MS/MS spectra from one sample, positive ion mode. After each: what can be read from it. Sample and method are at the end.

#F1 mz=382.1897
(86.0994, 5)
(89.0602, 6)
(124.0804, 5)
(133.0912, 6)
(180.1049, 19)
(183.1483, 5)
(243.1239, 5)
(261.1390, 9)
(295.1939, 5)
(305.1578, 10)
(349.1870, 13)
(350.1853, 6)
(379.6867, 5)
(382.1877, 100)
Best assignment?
Unassigned. Observed at 3.5 min.

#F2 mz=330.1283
(93.0715, 9) C7H9+
(120.0823, 36) C8H10N+
(127.0521, 6)
(134.0480, 8)
(136.0771, 14) C8H10NO+ (piece *c1ncc(C)c(OC)c1C)
(138.0379, 6)
(149.0719, 44) C8H9N2O+ (piece *c1nc2cc(OC)ccc2[nH]1)
(150.0924, 49) C9H12NO+ (piece *Cc1ncc(C)c(OC)c1C)
(151.0984, 16)
(181.0440, 6) C8H9N2OS+ (piece *Sc1nc2cc(OC)ccc2[nH]1)
(182.0644, 100) C9H12NOS+ (piece *SCc1ncc(C)c(OC)c1C)
(183.0628, 5)
(297.1486, 15)
(330.1306, 14) precursor
What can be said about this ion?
[M+H]+ of Ufiprazole (C17H19N3O2S); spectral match. COc1ccc2[nH]c(SCc3ncc(C)c(OC)c3C)nc2c1. Compound class: Benzimidazoles. Observed at 3.7 min.

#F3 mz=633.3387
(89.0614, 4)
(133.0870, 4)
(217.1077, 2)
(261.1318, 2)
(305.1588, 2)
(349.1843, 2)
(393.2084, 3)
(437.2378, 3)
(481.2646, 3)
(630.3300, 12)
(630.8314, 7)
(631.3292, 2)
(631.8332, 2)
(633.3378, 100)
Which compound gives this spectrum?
Unassigned. Observed at 3.8 min.

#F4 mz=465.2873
(117.0709, 8) C9H9+
(124.0771, 9) C7H10NO+
(127.0518, 37) C5H7N2O2+
(131.0869, 18) C10H11+
(180.1040, 29) C10H14NO2+
(197.0926, 23) C9H13N2O3+
(214.1205, 31) C9H16N3O3+
(297.1225, 10)
(361.1915, 29) C23H25N2O2+
(362.1960, 10)
(448.2602, 100) C27H34N3O3+
(449.2636, 30)
(450.2695, 8)
(465.2897, 18) precursor
Best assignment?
The ion is C27H37N4O3+. Observed at 4.2 min.

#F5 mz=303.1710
(115.0555, 31) C9H7+
(124.0806, 6)
(131.0496, 4) C9H7O+
(131.0862, 7) C10H11+
(138.0912, 9) C8H12NO+
(143.0511, 25) C10H7O+
(159.0447, 7) C10H7O2+
(171.0450, 28) C11H7O2+
(173.0626, 9) C11H9O2+
(174.0590, 5)
(180.1017, 41) C10H14NO2+
(181.1027, 7)
(201.0560, 100) C12H9O3+
(202.0605, 16)
What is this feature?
The ion is C17H23N2O3+. Likely class: Benzodioxoles. Observed at 4.2 min.
Possible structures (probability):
NCCCCCNC(=O)C=CC=Cc1ccc2c(c1)OCO2 as [M+H]+ (in silico), p=10%
Piperine, O=C(C=CC=Cc1ccc2c(c1)OCO2)N1CCCCC1 as [M+NH4]+, p=6%
CN(C)CCCNC(=O)C=CC=Cc1ccc2c(c1)OCO2 as [M+H]+ (in silico), p=3%
5-(1,3-benzodioxol-5-yl)-N-pentylpenta-2,4-dienehydrazide, CCCCCN(N)C(=O)C=CC=Cc1ccc2c(c1)OCO2 as [M+H]+, p=3%
something else, p=78%

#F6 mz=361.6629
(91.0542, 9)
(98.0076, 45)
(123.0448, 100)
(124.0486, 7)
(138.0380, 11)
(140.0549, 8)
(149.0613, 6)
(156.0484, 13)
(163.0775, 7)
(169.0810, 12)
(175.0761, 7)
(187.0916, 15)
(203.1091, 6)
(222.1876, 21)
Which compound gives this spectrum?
Unassigned. Observed at 4.6 min.

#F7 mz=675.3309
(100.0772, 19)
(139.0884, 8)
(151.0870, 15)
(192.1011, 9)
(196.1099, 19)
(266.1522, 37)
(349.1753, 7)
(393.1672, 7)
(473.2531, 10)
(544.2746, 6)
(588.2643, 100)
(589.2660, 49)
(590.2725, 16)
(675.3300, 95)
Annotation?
No confident match or formula. Observed at 4.6 min.

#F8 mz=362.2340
(95.0504, 22) C6H7O+
(98.0077, 16)
(112.0769, 33) C6H10NO+
(123.0449, 100) C7H7O2+
(131.0874, 16) C10H11+
(149.0613, 19) C9H9O2+
(159.0817, 28) C11H11O+
(163.0760, 36) C10H11O2+
(168.1393, 98) C10H18NO+
(177.0927, 43) C11H13O2+
(203.1077, 14) C13H15O2+
(222.1859, 15) C14H24NO+
(344.2226, 19) C21H30NO3+
(362.2327, 26) precursor
Best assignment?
C21H32NO4+; most likely C21H31NO4 as [M+H]+. No structure assigned. Observed at 4.7 min.

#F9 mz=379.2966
(140.0536, 29)
(147.0816, 30) C10H11O+
(151.0758, 21) C9H11O2+
(161.0990, 17)
(163.0767, 30) C10H11O2+
(175.0771, 26) C11H11O2+
(175.1142, 29) C12H15O+
(245.1909, 36) C17H25O+
(255.1754, 20)
(273.1862, 26)
(344.2600, 100) C22H34NO2+
(345.2625, 17)
(361.2855, 93) C22H37N2O2+
(362.2899, 22)
Identity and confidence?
C22H39N2O3+; most likely C22H38N2O3 as [M+H]+. No structure assigned. Observed at 4.8 min.

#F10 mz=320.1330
(131.0502, 28) C9H7O+
(132.0558, 11)
(135.0451, 18) C8H7O2+
(152.1074, 12) C9H14NO+
(159.0461, 46) C10H7O2+
(160.0529, 54)
(161.0579, 13)
(169.0331, 45) C8H9O2S+
(187.0402, 41) C11H7O3+
(188.0479, 100)
(193.0305, 14)
(220.0202, 26)
(235.0451, 42) C12H11O3S+
(320.1310, 22) precursor
Identity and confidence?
C17H22NO3S+; most likely C17H21NO3S as [M+H]+. No structure assigned. Observed at 4.8 min.

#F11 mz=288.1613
(115.0563, 15) C9H7+
(137.0614, 30) C8H9O2+
(143.0498, 17) C10H7O+
(147.0816, 6) C10H11O+
(151.0988, 6)
(160.0539, 12)
(161.0619, 11) C10H9O2+
(169.0641, 4)
(171.0458, 13) C11H7O2+
(175.0760, 15) C11H11O2+
(188.0471, 12)
(203.0715, 100) C12H11O3+
(204.0746, 11)
(288.1590, 10) precursor
What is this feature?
The ion is C17H22NO3+. Likely class: Phenols. Observed at 4.8 min.

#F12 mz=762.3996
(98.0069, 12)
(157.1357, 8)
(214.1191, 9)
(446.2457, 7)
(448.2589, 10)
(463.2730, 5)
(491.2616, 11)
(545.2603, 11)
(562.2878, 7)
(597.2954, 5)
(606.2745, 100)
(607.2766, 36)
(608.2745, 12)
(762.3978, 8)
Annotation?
No annotation. Observed at 4.9 min.

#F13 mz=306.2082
(69.0708, 2) C5H9+
(86.0980, 39) C5H12N+
(87.1011, 4)
(112.0766, 16) C6H10NO+
(123.0448, 34) C7H7O2+
(124.0485, 4)
(140.1072, 3) C8H14NO+
(159.0805, 4) C11H11O+
(161.0989, 2) C11H13O+
(185.0950, 3)
(196.1733, 7)
(203.1073, 3) C13H15O2+
(288.1981, 3) C18H26NO2+
(306.2071, 100) precursor
What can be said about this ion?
C18H28NO3+; most likely C18H27NO3 as [M+H]+. No structure assigned. Likely class: Piperidines. Observed at 5.0 min.
Possible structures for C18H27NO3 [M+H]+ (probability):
O=C(CCCCCCc1ccc(O)c(O)c1)N1CCCCC1 (in silico), p=21%
something else, p=79%

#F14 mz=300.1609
(103.0558, 5) C8H7+
(112.0778, 10) C6H10NO+
(123.0452, 11) C7H7O2+
(131.0501, 16) C9H7O+
(138.0925, 6) C8H12NO+
(141.0711, 66) C11H9+
(149.0607, 8) C9H9O2+
(164.1090, 6) C10H14NO+
(169.0663, 100) C12H9O+
(170.0689, 10)
(173.0614, 5) C11H9O2+
(187.0764, 17) C12H11O2+
(197.0618, 28) C13H9O2+
(215.0712, 30) C13H11O3+
Identity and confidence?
The ion is C18H22NO3+. Observed at 5.0 min.

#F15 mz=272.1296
(115.0553, 32) C9H7+
(117.0713, 2) C9H9+
(135.0456, 44) C8H7O2+
(136.0483, 3)
(137.0854, 3)
(143.0502, 33) C10H7O+
(144.0531, 3)
(159.0467, 7) C10H7O2+
(171.0456, 27) C11H7O2+
(172.0464, 4)
(173.0605, 9) C11H9O2+ (piece *C=CC=Cc1ccc2c(c1)OCO2)
(201.0559, 100) C12H9O3+ (piece *C(=O)C=CC=Cc1ccc2c(c1)OCO2)
(202.0587, 12)
(272.1295, 12) precursor
Best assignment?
Level 2: Piperyline | C16H17NO3 | [M+H]+ | O=C(C=CC=Cc1ccc2c(c1)OCO2)N1CCCC1. Belongs to Organoheterocyclic compounds / Benzodioxoles. Observed at 5.0 min.

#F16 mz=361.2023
(119.0873, 17) C9H11+
(123.0449, 25) C7H7O2+
(173.0622, 13) C11H9O2+
(191.1088, 33) C12H15O2+
(199.0754, 12) C13H11O2+
(241.1236, 54) C16H17O2+
(242.1293, 32)
(255.1387, 12) C17H19O2+
(269.1196, 35)
(287.1297, 100) C17H19O4+
(288.1322, 20)
(297.1872, 46) C20H25O2+
(325.1795, 35) C21H25O3+
(343.1934, 12) C21H27O4+
What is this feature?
C21H29O5+; most likely C21H28O5 as [M+H]+. No structure assigned. Observed at 5.1 min.
Possible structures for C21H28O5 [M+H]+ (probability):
CCCC(O)Cc1cc(O)c2c(c1)OC(C)(C)C1CCC(C(=O)O)=CC21, p=9%
CCCCC(O)c1cc(O)c2c(c1)OC(C)(C)C1CCC(C(=O)O)=CC21, p=6%
C=C(C)C1CCC(C(=O)O)=CC1c1c(O)cc(CCC(O)CC)cc1O, p=4%
CCC(O)CCc1cc(O)c2c(c1)OC(C)(C)C1CCC(C(=O)O)=CC21 (in silico), p=4%
something else, p=77%

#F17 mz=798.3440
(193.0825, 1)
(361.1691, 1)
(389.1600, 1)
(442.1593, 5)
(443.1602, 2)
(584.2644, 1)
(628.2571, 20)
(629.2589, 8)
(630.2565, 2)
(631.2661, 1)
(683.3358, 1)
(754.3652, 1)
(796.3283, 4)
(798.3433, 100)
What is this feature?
C40H53N7O5S2, seen as [M+Na]+; assigned to Cobicistat, CC(C)c1nc(CN(C)C(=O)NC(CCN2CCOCC2)C(=O)NC(CCC(Cc2ccccc2)NC(=O)OCc2cncs2)Cc2ccccc2)cs1. Likely class: Carboxylic acids and derivatives. Observed at 5.2 min.
Possible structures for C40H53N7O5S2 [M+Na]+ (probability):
Cobicistat, CC(C)c1nc(CN(C)C(=O)NC(CCN2CCOCC2)C(=O)NC(CCC(Cc2ccccc2)NC(=O)OCc2cncs2)Cc2ccccc2)cs1, p=91%
something else, p=9%

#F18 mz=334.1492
(151.0412, 24) C8H7O3+
(159.0458, 14) C10H7O2+
(168.0249, 18)
(173.0609, 13) C11H9O2+
(174.0685, 34)
(180.1016, 13)
(183.0495, 53) C9H11O2S+
(187.0398, 22) C11H7O3+
(201.0573, 18) C12H9O3+
(202.0641, 100)
(207.0503, 18) C11H11O2S+
(234.0381, 19)
(249.0609, 27) C13H13O3S+
(334.1485, 27) precursor
What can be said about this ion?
The ion is C18H24NO3S+. Likely class: Phenols. Observed at 5.2 min.

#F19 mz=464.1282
(143.0069, 4)
(344.0500, 100)
(345.0531, 21)
(346.0473, 30)
(347.0504, 5)
(360.0436, 6) C18H12ClFNO4+
(362.0605, 36)
(363.0644, 8)
(364.0582, 12)
(446.1174, 70) C23H22ClFNO5+
(447.1209, 18)
(448.1155, 23)
(449.1182, 4)
(464.1275, 32) precursor
What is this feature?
C23H24ClFNO6+; most likely C23H23ClFNO6 as [M+H]+. No structure assigned. Likely class: Quinolines and derivatives. Observed at 5.4 min.
Possible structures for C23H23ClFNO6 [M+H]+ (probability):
COc1cc2c(cc1Cc1cccc(Cl)c1F)c(=O)c(C(=O)O)cn2C(CO)C(C)CO (in silico), p=18%
COc1cc(Cc2cccc(Cl)c2F)c2c(c1)N(C(CO)C(C)C)C(=O)C(C(=O)O)C2=O, p=3%
something else, p=79%

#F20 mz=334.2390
(86.0977, 26) C5H12N+
(87.1012, 1)
(107.0511, 1)
(112.0766, 5) C6H10NO+
(123.0456, 27) C7H7O2+
(124.0484, 3)
(137.0602, 1) C8H9O2+
(140.1073, 1) C8H14NO+
(149.0598, 1)
(163.0753, 2) C10H11O2+
(224.2024, 3) C14H26NO+
(249.1499, 1)
(316.2250, 1)
(334.2386, 100) precursor
Identity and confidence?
C20H32NO3+; most likely C20H31NO3 as [M+H]+. No structure assigned. Likely class: Piperidines. Observed at 5.6 min.
Possible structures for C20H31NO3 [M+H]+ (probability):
O=C(CCCCCCCCc1ccc(O)c(O)c1)N1CCCCC1 (in silico), p=23%
something else, p=77%

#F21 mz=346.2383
(81.0350, 3)
(107.0498, 9) C7H7O+
(123.0455, 100) C7H7O2+
(124.0487, 7)
(137.0584, 4)
(145.0643, 4)
(149.0607, 12) C9H9O2+
(163.0769, 17) C10H11O2+
(175.0788, 4)
(189.0912, 4) C12H13O2+
(203.1079, 3)
(224.1999, 3)
(273.1454, 3)
(346.2386, 40) precursor
What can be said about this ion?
The ion is C21H32NO3+. Observed at 5.8 min.

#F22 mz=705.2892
(116.0180, 6) C4H6NOS+
(140.0533, 47) C7H10NS+
(141.0566, 4)
(142.0489, 3)
(171.0959, 100) C8H15N2S+
(172.0966, 9)
(173.0938, 7) C7H13N2O3+
(197.0758, 10) C9H13N2OS+
(268.0954, 9)
(359.1765, 9)
(456.1819, 5)
(473.2032, 15)
(517.1864, 9)
(644.0016, 4)
Annotation?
C36H45N6O5S2+; most likely C36H44N6O5S2 as [M+H]+. No structure assigned. Likely class: Carboxylic acids and derivatives. Observed at 5.8 min.

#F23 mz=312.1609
(103.0554, 6) C8H7+
(112.0769, 6) C6H10NO+
(131.0505, 22) C9H7O+
(138.0919, 4) C8H12NO+
(141.0713, 69) C11H9+
(142.0747, 9)
(159.0455, 3)
(161.0610, 6) C10H9O2+
(169.0662, 100) C12H9O+
(170.0692, 10)
(197.0611, 25) C13H9O2+
(199.0764, 22) C13H11O2+
(227.0715, 44) C14H11O3+
(228.0743, 5)
What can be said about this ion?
The ion is C19H22NO3+. Likely class: Benzodioxoles. Observed at 5.9 min.

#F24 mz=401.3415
(107.0876, 15) C8H11+
(133.1034, 16) C10H13+
(135.0469, 15)
(145.1009, 30) C11H13+
(147.1179, 13) C11H15+
(159.1194, 29) C12H15+
(161.1323, 19) C12H17+
(173.1343, 22) C13H17+
(185.1342, 24) C14H17+
(187.1481, 16) C14H19+
(253.1964, 15)
(255.2107, 35) C19H27+
(383.3305, 100) C27H43O+
(384.3354, 25)
What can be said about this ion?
The ion is C27H45O2+. Likely class: Steroids and steroid derivatives. Observed at 6.2 min.

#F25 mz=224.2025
(67.0570, 12)
(79.0552, 12) C6H7+
(81.0340, 45) C5H5O+
(81.0709, 37) C6H9+
(95.0498, 35) C6H7O+
(98.0613, 36) C5H8NO+
(100.1138, 16) C6H14N+
(107.0873, 12)
(109.0654, 12) C7H9O+
(109.1023, 29) C8H13+
(123.1173, 15) C9H15+
(151.1113, 19)
(168.1401, 77) C10H18NO+
(224.2013, 100) precursor
What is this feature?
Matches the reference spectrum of Pellitorine. Formula C14H25NO, ion [M+H]+, structure CCCCCC=CC=CC(O)=NCC(C)C. The spectrum does not separate it from FA 10:2 amide of isobutylamine. Class: Lipids and lipid-like molecules / Fatty Acyls. Observed at 6.2 min.

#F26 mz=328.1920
(103.0558, 33) C8H7+
(104.0587, 3)
(131.0505, 100) C9H7O+
(132.0541, 9)
(135.0458, 6) C8H7O2+
(152.1073, 4) C9H14NO+
(161.0610, 25) C10H9O2+
(162.0638, 2)
(167.1324, 8)
(328.1910, 4) precursor
Identity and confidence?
The ion is C20H26NO3+. Likely class: Benzodioxoles. Observed at 6.2 min.

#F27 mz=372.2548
(103.0557, 9) C8H7+
(107.0500, 15) C7H7O+
(123.0454, 100) C7H7O2+
(124.0483, 9)
(131.0503, 27) C9H7O+
(137.0246, 27) C7H5O3+
(145.0665, 12) C10H9O+
(147.0460, 9) C9H7O2+
(147.0809, 9) C10H11O+
(149.0618, 43) C9H9O2+
(161.0615, 8) C10H9O2+
(163.0770, 33) C10H11O2+
(175.0761, 13) C11H11O2+
(372.2553, 29) precursor
Annotation?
The ion is C23H34NO3+. Observed at 6.2 min.

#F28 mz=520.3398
(86.0978, 6) C5H12N+
(104.1089, 23) C5H14NO+
(105.1121, 2)
(125.0020, 7) C2H6O4P+
(184.0750, 100) C5H15NO4P+
(185.0770, 5)
(258.1130, 2)
(337.2781, 2)
(502.3320, 4)
(520.3405, 16) precursor
Annotation?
lysophosphatidylcholine; LPC 18:2; C26H50NO7P; [M+H]+. Observed at 6.3 min.

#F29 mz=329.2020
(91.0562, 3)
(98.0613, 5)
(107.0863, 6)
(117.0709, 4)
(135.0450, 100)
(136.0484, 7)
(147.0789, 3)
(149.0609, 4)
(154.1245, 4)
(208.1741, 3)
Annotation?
Unknown. Observed at 6.3 min.

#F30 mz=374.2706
(81.0350, 3)
(81.0709, 3)
(95.0866, 2)
(107.0505, 6) C7H7O+
(123.0454, 100) C7H7O2+
(124.0495, 9)
(131.0504, 3)
(137.0612, 3)
(145.0659, 4)
(149.0607, 10) C9H9O2+
(163.0766, 17) C10H11O2+
(177.0925, 3)
(301.1814, 11) C19H25O3+
(374.2691, 29) precursor
Annotation?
The ion is C23H36NO3+. Likely class: Phenols. Observed at 6.4 min.

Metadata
Sample origin: Homo sapiens
Acquired on: maXis
Preparation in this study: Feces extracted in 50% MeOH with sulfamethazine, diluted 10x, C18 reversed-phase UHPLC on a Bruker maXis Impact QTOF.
This injection: method: C18 RP-UHPLC, Bruker maXis Impact; treatment: no buffer; material: feces; clinical group: HIV infection with opioid and methamphetamine addiction; extract: 50% methanol
Project: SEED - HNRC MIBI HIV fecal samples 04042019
